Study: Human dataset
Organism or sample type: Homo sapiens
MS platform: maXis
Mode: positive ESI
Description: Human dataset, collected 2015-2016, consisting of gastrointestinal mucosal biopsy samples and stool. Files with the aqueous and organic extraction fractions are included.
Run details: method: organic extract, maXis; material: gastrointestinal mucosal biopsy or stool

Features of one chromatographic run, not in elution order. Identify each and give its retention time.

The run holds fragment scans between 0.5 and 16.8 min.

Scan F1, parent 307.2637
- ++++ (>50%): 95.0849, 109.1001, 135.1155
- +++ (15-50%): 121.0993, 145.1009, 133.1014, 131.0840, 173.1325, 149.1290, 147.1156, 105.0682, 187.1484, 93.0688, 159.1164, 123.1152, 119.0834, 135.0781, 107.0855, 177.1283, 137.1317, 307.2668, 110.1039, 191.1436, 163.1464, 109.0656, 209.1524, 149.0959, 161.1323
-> The ion is C20H35O2+. Estimated probability 1.00. Retention 9.0 min.
Peak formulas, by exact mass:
  209.1524 C13H21O2+ (C7H14 lost)
  163.1464 C12H19+
  161.1323 C12H17+
  159.1164 C12H15+
  149.0959 C10H13O+
  147.1156 C11H15+
  145.1009 C11H13+
  137.1317 C10H17+
  135.1155 C10H15+
  133.1014 C10H13+
  131.0840 C10H11+
  123.1152 C9H15+
  121.0993 C9H13+
  109.1001 C8H13+
  107.0855 C8H11+
  105.0682 C8H9+
  95.0849 C7H11+
  93.0688 C7H9+

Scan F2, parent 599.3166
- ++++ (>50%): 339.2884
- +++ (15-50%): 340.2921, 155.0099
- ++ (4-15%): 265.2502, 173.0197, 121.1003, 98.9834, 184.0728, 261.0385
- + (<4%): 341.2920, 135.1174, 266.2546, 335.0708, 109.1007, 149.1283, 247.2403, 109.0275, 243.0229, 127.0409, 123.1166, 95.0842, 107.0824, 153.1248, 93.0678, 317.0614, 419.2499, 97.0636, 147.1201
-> C27H52O12P+; most likely C27H51O12P as [M+H]+. No structure assigned. Estimated probability 0.98. Retention 5.8 min.
Peak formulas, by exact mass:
  339.2884 C21H39O3+
  265.2502 C18H33O+
  261.0385 C13H9O6+
  173.0197 C3H10O6P+
  155.0099 C3H8O5P+
  121.1003 C9H13+
  98.9834 H4O4P+

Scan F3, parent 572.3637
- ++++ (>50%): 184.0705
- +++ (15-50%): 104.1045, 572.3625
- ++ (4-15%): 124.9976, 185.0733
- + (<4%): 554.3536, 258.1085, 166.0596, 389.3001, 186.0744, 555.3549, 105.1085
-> The ion is C30H55NO7P+. Estimated probability 1.00. Retention 6.4 min.

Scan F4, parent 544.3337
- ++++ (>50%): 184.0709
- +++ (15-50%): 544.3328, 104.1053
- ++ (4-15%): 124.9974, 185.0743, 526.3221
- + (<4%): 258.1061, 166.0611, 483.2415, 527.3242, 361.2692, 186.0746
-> [M+H]+ of LPC 20:4, C28H50NO7P. Estimated probability 0.90. Retention 5.7 min.
Peak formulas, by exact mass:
  544.3328 C28H51NO7P+ (precursor)
  526.3221 C28H49NO6P+ (H2O lost)
  184.0709 C5H15NO4P+
  104.1053 C5H14NO+

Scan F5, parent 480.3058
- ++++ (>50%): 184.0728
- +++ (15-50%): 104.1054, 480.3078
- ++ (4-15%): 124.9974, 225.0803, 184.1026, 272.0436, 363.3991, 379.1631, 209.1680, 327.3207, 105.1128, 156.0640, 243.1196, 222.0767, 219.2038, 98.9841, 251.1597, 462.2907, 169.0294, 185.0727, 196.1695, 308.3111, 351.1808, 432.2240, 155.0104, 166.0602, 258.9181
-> LPC 15:1, C23H46NO7P, [M+H]+; lysophosphatidylcholine by its class-specific fragments. Retention 5.1 min.
Peak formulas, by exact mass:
  480.3078 C23H47NO7P+ (precursor)
  222.0767 C11H12NO4+
  196.1695 C12H22NO+
  184.0728 C5H15NO4P+
  156.0640 C7H10NO3+
  155.0104 C3H8O5P+
  104.1054 C5H14NO+
  98.9841 H4O4P+
